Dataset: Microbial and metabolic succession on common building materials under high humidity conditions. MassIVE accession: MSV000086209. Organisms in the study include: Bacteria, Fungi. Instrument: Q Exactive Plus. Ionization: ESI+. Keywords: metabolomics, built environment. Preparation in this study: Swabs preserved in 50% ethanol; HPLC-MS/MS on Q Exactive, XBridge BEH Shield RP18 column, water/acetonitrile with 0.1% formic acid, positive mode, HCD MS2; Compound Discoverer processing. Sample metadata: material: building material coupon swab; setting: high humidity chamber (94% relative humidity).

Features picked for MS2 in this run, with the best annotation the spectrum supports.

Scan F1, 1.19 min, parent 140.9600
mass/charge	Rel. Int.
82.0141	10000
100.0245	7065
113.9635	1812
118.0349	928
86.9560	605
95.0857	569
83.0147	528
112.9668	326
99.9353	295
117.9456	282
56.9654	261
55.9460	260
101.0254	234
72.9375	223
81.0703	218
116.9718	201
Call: Unknown.

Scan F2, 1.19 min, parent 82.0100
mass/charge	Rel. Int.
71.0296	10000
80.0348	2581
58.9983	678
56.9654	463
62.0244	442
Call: Unassigned.

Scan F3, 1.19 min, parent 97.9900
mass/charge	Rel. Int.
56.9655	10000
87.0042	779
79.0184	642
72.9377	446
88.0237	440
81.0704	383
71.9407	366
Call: Unknown.

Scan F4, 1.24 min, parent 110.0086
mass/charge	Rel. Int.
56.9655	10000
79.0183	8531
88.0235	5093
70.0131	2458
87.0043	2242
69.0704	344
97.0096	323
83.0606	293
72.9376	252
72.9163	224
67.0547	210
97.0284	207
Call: Unassigned.

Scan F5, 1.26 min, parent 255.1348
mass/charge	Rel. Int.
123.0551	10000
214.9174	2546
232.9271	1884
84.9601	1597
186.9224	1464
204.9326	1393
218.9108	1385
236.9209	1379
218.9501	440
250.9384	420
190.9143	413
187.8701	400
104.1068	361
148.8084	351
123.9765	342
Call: Not annotated.

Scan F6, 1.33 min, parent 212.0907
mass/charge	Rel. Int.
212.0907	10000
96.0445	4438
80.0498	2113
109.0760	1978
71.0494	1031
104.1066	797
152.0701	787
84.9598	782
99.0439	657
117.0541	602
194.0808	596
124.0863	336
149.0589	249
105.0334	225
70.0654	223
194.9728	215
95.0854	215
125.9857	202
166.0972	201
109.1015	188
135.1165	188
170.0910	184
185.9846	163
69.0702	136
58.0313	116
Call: The ion is C10H14NO4+.
Assigned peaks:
  m/z 70.0654 C4H8N+ loss of C6H6O4
  m/z 71.0494 C4H7O+ loss of C6H7NO3
  m/z 80.0498 C5H6N+ loss of C5H8O4
  m/z 95.0854 C7H11+ loss of C3H3NO4
  m/z 96.0445 C5H6NO+ loss of C5H8O3
  m/z 99.0439 C5H7O2+ loss of C5H7NO2
  m/z 105.0334 C7H5O+ loss of C3H9NO3
  m/z 109.1015 C8H13+ loss of C2HNO4
  m/z 117.0541 C5H9O3+ loss of C5H5NO
  m/z 149.0589 C9H9O2+ loss of CH5NO2
  m/z 152.0701 C8H10NO2+ loss of C2H4O2
  m/z 194.0808 C10H12NO3+ loss of H2O
  m/z 212.0907 C10H14NO4+ precursor

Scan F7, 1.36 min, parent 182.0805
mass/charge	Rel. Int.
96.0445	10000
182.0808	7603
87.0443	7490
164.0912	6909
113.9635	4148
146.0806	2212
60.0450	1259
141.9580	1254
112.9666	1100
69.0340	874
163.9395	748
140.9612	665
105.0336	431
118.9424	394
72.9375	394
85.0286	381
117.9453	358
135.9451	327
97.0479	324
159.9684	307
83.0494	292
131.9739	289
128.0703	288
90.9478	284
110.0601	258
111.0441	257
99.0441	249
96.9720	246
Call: The ion is C9H12NO3+.
Assigned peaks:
  m/z 60.0450 C2H6NO+ loss of C7H6O2
  m/z 69.0340 C4H5O+ loss of C5H7NO2
  m/z 87.0443 C4H7O2+ loss of C5H5NO
  m/z 96.0445 C5H6NO+ loss of C4H6O2
  m/z 105.0336 C7H5O+ loss of C2H7NO2
  m/z 182.0808 C9H12NO3+ precursor

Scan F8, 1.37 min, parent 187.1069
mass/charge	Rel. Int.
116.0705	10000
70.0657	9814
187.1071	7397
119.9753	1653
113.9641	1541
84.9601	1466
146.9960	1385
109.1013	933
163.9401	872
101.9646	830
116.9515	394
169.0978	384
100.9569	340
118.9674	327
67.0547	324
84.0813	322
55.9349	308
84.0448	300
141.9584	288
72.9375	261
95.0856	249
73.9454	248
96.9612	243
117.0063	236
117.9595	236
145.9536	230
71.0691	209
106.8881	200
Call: C8H15N2O3+; most likely C8H14N2O3 as [M+H]+. No structure assigned. Class: Carboxylic acids and derivatives.
Assigned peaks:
  m/z 70.0657 C4H8N+ loss of C4H7NO3
  m/z 116.0705 C5H10NO2+ loss of C3H5NO
  m/z 187.1071 C8H15N2O3+ precursor
Chance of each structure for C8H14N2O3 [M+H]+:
  0.47 Alanyl-proline, CC(N)C(=O)N1CCCC1C(=O)O
  0.53 none of these

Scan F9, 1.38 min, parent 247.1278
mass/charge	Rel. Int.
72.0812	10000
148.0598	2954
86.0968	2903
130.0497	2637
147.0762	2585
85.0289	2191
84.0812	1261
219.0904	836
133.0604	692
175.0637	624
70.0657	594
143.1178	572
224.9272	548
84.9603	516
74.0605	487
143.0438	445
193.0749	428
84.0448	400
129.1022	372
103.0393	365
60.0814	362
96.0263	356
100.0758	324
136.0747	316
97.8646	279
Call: C10H19N2O5+; most likely C10H18N2O5 as [M+H]+. No structure assigned.
Assigned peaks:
  m/z 70.0657 C4H8N+ loss of C6H11NO5
  m/z 72.0812 C4H10N+ loss of C6H9NO5
  m/z 74.0605 C3H8NO+ loss of C7H11NO4
  m/z 84.0448 C4H6NO+ loss of C6H13NO4
  m/z 84.0812 C5H10N+ loss of C5H9NO5
  m/z 85.0289 C4H5O2+ loss of C6H14N2O3
  m/z 86.0968 C5H12N+ loss of C5H7NO5
  m/z 130.0497 C5H8NO3+ loss of C5H11NO2
  m/z 133.0604 C4H9N2O3+ loss of C6H10O2
  m/z 143.1178 C7H15N2O+ loss of C3H4O4
  m/z 147.0762 C5H11N2O3+ loss of C5H8O2
  m/z 148.0598 C5H10NO4+ loss of C5H9NO
Chance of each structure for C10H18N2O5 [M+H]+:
  0.30 Val-Glu, CC(C)C(N)C(=O)NC(CCC(=O)O)C(=O)O
  0.04 gamma-glutamylvaline, CC(C)C(NC(=O)CCC(N)C(=O)O)C(=O)O
  0.66 none of these

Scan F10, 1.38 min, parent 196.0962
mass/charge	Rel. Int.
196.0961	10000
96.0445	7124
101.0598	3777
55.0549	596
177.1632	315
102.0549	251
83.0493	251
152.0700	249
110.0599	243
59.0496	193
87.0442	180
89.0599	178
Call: The ion is C10H14NO3+.
Assigned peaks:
  m/z 55.0549 C4H7+ loss of C6H7NO3
  m/z 96.0445 C5H6NO+ loss of C5H8O2
  m/z 101.0598 C5H9O2+ loss of C5H5NO
  m/z 196.0961 C10H14NO3+ precursor
Chance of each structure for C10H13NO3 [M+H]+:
  0.14 5-(4-oxo-1-pyridinyl)pentanoic acid, O=C(O)CCCCn1ccc(=O)cc1
  0.03 O=C([O-])CCCC[n+]1cccc(O)c1 (in silico)
  0.83 none of these

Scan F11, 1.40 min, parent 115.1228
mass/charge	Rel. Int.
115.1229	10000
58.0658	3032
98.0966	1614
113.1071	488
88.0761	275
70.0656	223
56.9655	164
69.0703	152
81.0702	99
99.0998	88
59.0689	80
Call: The ion is C6H15N2+.
Assigned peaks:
  m/z 58.0658 C3H8N+ loss of C3H7N
  m/z 69.0703 C5H9+ loss of CH6N2
  m/z 70.0656 C4H8N+ loss of C2H7N
  m/z 98.0966 C6H12N+ loss of NH3
  m/z 115.1229 C6H15N2+ precursor

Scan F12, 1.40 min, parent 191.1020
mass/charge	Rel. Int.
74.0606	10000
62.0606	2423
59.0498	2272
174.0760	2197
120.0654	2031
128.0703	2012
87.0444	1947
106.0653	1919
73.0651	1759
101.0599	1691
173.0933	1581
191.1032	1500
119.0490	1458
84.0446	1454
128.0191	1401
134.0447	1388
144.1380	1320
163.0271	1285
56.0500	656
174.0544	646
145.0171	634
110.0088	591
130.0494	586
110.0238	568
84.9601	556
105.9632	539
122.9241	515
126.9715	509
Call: C7H15N2O4+; most likely C7H14N2O4 as [M+H]+. No structure assigned.
Assigned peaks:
  m/z 56.0500 C3H6N+ loss of C4H9NO4
  m/z 59.0498 C3H7O+ loss of C4H8N2O3
  m/z 62.0606 C2H8NO+ loss of C5H7NO3
  m/z 73.0651 C4H9O+ loss of C3H6N2O3
  m/z 74.0606 C3H8NO+ loss of C4H7NO3
  m/z 84.0446 C4H6NO+ loss of C3H9NO3
  m/z 87.0444 C4H7O2+ loss of C3H8N2O2
  m/z 101.0599 C5H9O2+ loss of C2H6N2O2
  m/z 110.0238 C5H4NO2+ loss of C2H11NO2
  m/z 120.0654 C4H10NO3+ loss of C3H5NO
  m/z 128.0703 C6H10NO2+ loss of CH5NO2
  m/z 130.0494 C5H8NO3+ loss of C2H7NO
  m/z 134.0447 C4H8NO4+ loss of C3H7N
  m/z 174.0760 C7H12NO4+ loss of NH3
  m/z 191.1032 C7H15N2O4+ precursor

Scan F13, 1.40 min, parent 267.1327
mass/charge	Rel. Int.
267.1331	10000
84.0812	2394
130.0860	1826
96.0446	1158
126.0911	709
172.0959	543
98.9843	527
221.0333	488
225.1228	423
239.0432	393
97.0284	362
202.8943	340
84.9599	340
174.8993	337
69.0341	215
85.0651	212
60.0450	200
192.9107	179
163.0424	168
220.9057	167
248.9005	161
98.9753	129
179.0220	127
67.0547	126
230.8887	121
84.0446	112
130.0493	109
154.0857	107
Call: The ion is C13H19N2O4+.
Assigned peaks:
  m/z 60.0450 C2H6NO+
  m/z 67.0547 C5H7+
  m/z 69.0341 C4H5O+ loss of C9H14N2O3
  m/z 84.0446 C4H6NO+ loss of C9H13NO3
  m/z 84.0812 C5H10N+ loss of C8H9NO4
  m/z 85.0651 C5H9O+ loss of C8H10N2O3
  m/z 96.0446 C5H6NO+ loss of C8H13NO3
  m/z 97.0284 C5H5O2+ loss of C8H14N2O2
  m/z 126.0911 C7H12NO+ loss of C6H7NO3
  m/z 130.0493 C5H8NO3+ loss of C8H11NO
  m/z 130.0860 C6H12NO2+ loss of C7H7NO2
  m/z 154.0857 C8H12NO2+ loss of C5H7NO2
  m/z 172.0959 C8H14NO3+ loss of C5H5NO
  m/z 225.1228 C11H17N2O3+ loss of C2H2O
  m/z 267.1331 C13H19N2O4+ precursor
Chance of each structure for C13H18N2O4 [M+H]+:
  0.12 CC(=O)NC(CCCCn1ccc(=O)cc1)C(=O)O (in silico)
  0.03 CC(=O)NC(CCCC[n+]1cccc(O)c1)C(=O)[O-] (in silico)
  0.85 none of these

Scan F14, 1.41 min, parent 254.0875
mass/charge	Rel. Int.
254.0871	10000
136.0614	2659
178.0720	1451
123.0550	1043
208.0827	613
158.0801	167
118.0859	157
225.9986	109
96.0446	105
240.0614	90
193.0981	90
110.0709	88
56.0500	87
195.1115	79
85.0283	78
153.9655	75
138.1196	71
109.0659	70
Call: The ion is C9H12N5O4+.
Assigned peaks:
  m/z 123.0550 C6H7N2O+ loss of C3H5N3O3
  m/z 136.0614 C5H6N5+ loss of C4H6O4
  m/z 178.0720 C7H8N5O+ loss of C2H4O3
  m/z 208.0827 C8H10N5O2+ loss of CH2O2
  m/z 254.0871 C9H12N5O4+ precursor

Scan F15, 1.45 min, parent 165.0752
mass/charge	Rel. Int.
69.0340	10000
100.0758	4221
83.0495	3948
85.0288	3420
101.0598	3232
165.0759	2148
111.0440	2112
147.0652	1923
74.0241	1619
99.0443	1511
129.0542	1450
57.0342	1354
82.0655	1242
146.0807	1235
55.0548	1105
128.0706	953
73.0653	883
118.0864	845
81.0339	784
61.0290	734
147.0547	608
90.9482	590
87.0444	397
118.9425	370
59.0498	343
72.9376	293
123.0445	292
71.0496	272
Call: The ion is C6H13O5+.
Assigned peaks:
  m/z 55.0548 C4H7+ loss of C2H6O5
  m/z 57.0342 C3H5O+ loss of C3H8O4
  m/z 61.0290 C2H5O2+ loss of C4H8O3
  m/z 69.0340 C4H5O+ loss of C2H8O4
  m/z 73.0653 C4H9O+ loss of C2H4O4
  m/z 81.0339 C5H5O+ loss of CH8O4
  m/z 83.0495 C5H7O+ loss of CH6O4
  m/z 85.0288 C4H5O2+ loss of C2H8O3
  m/z 99.0443 C5H7O2+ loss of CH6O3
  m/z 101.0598 C5H9O2+ loss of CH2O2 + H2O
  m/z 111.0440 C6H7O2+ loss of 3 H2O
  m/z 129.0542 C6H9O3+ loss of 2 H2O
  m/z 147.0652 C6H11O4+ loss of H2O
  m/z 165.0759 C6H13O5+ precursor

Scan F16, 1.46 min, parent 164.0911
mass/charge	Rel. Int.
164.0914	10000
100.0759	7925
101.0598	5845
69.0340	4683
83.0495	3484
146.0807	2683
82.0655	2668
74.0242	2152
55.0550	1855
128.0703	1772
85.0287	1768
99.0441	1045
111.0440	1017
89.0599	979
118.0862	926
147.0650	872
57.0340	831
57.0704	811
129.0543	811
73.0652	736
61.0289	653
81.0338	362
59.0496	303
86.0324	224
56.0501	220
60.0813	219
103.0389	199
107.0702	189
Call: C6H14NO4+; most likely C6H13NO4 as [M+H]+. No structure assigned.
Assigned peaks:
  m/z 55.0550 C4H7+ loss of C2H7NO4
  m/z 57.0340 C3H5O+ loss of C3H9NO3
  m/z 57.0704 C4H9+ loss of C2H5NO4
  m/z 61.0289 C2H5O2+ loss of C4H9NO2
  m/z 69.0340 C4H5O+ loss of C2H9NO3
  m/z 73.0652 C4H9O+ loss of C2H5NO3
  m/z 74.0242 C2H4NO2+ loss of C4H10O2
  m/z 81.0338 C5H5O+ loss of CH9NO3
  m/z 82.0655 C5H8N+ loss of CH6O4
  m/z 83.0495 C5H7O+ loss of CH7NO3
  m/z 85.0287 C4H5O2+ loss of C2H9NO2
  m/z 89.0599 C4H9O2+ loss of C2H5NO2
  m/z 99.0441 C5H7O2+ loss of CH7NO2
  m/z 100.0759 C5H10NO+ loss of CH2O2 + H2O
  m/z 101.0598 C5H9O2+ loss of CH5NO2
  m/z 111.0440 C6H7O2+ loss of 2 H2O + NH3
  m/z 118.0862 C5H12NO2+ loss of CH2O2
  m/z 128.0703 C6H10NO2+ loss of 2 H2O
  m/z 129.0543 C6H9O3+ loss of H2O + NH3
  m/z 146.0807 C6H12NO3+ loss of H2O
  m/z 147.0650 C6H11O4+ loss of NH3
  m/z 164.0914 C6H14NO4+ precursor

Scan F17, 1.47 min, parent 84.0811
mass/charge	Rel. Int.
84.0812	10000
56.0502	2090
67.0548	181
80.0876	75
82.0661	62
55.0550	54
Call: The ion is C5H10N+.
Assigned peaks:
  m/z 56.0502 C3H6N+ loss of C2H4
  m/z 67.0548 C5H7+ loss of NH3
  m/z 84.0812 C5H10N+ precursor
Chance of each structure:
  0.26 Prolinol, OCC1CCCN1 as [M+H-H2O]+
  0.10 piperidin-3-ol, OC1CCCNC1 as [M+H-H2O]+
  0.05 Tetrahydropyridine, C1=CNCCC1 as [M+H]+
  0.59 none of these

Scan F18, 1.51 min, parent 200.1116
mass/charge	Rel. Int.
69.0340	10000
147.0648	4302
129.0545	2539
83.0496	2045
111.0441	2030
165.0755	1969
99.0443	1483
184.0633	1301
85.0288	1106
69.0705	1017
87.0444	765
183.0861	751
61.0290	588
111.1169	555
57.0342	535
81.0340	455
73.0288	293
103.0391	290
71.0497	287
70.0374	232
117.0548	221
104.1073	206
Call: [M+NH4]+ of C6H14O6. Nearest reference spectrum Mannitol, OCC(O)C(O)C(O)C(O)CO; the fit is partial, so an isomer is as likely. No standard was run, so an isomer is possible.
Assigned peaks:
  m/z 57.0342 C3H5O+ loss of C3H13NO5
  m/z 61.0290 C2H5O2+ loss of C4H13NO4
  m/z 69.0340 C4H5O+ loss of C2H13NO5
  m/z 71.0497 C4H7O+ loss of C2H11NO5
  m/z 73.0288 C3H5O2+ loss of C3H13NO4
  m/z 81.0340 C5H5O+ loss of CH13NO5
  m/z 83.0496 C5H7O+ loss of CH11NO5
  m/z 85.0288 C4H5O2+ loss of C2H13NO4
  m/z 87.0444 C4H7O2+ loss of C2H11NO4
  m/z 99.0443 C5H7O2+ loss of CH11NO4
  m/z 103.0391 C4H7O3+ loss of C2H11NO3
  m/z 111.0441 C6H7O2+ loss of H11NO4
  m/z 117.0548 C5H9O3+ loss of CH9NO3
  m/z 129.0545 C6H9O3+ loss of H9NO3
  m/z 147.0648 C6H11O4+ loss of 2 H2O + NH3
  m/z 165.0755 C6H13O5+ loss of H2O + NH3
  m/z 183.0861 C6H15O6+ loss of NH3

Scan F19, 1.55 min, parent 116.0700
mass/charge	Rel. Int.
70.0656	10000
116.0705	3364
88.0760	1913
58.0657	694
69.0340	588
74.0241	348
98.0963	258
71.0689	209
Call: The ion is C5H10NO2+.
Assigned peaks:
  m/z 58.0657 C3H8N+ loss of C2H2O2
  m/z 69.0340 C4H5O+ loss of CH5NO
  m/z 70.0656 C4H8N+ loss of CH2O2
  m/z 88.0760 C4H10NO+ loss of CO
  m/z 116.0705 C5H10NO2+ precursor

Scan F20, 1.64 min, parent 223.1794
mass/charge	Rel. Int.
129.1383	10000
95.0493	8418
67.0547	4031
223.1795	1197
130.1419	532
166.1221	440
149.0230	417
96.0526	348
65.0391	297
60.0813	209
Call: The ion is C13H23N2O+.
Assigned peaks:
  m/z 67.0547 C5H7+ loss of C8H16N2O
  m/z 95.0493 C6H7O+ loss of C7H16N2
  m/z 129.1383 C7H17N2+ loss of C6H6O
  m/z 166.1221 C10H16NO+ loss of C3H7N
  m/z 223.1795 C13H23N2O+ precursor

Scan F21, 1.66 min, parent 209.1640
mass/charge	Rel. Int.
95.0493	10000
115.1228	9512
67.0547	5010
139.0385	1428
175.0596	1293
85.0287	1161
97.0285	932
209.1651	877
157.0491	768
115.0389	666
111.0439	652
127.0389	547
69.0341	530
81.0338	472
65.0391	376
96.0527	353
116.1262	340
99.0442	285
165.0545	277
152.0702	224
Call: C12H21N2O+; most likely C12H20N2O as [M+H]+. No structure assigned.
Assigned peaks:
  m/z 67.0547 C5H7+ loss of C7H14N2O
  m/z 69.0341 C4H5O+ loss of C8H16N2
  m/z 81.0338 C5H5O+ loss of C7H16N2
  m/z 95.0493 C6H7O+ loss of C6H14N2
  m/z 115.1228 C6H15N2+ loss of C6H6O
  m/z 209.1651 C12H21N2O+ precursor
Chance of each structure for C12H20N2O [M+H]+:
  0.14 1-(2,6-dimethylpiperazin-1-yl)hexa-2,4-dien-1-one, CC=CC=CC(=O)N1C(C)CNCC1C
  0.11 1-[(2R,5S)-2,5-dimethylpiperazin-1-yl]hexa-2,4-dien-1-one, CC=CC=CC(=O)N1CC(C)NCC1C
  0.04 1-(3,5-dimethylpiperazin-1-yl)hexa-2,4-dien-1-one, CC=CC=CC(=O)N1CC(C)NC(C)C1
  0.71 none of these

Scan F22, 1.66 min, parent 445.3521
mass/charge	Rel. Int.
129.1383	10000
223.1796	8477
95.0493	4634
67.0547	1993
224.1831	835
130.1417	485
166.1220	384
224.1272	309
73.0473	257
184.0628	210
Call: The ion is C26H45N4O2+.
Assigned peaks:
  m/z 67.0547 C5H7+
  m/z 95.0493 C6H7O+
  m/z 129.1383 C7H17N2+
  m/z 223.1796 C13H23N2O+
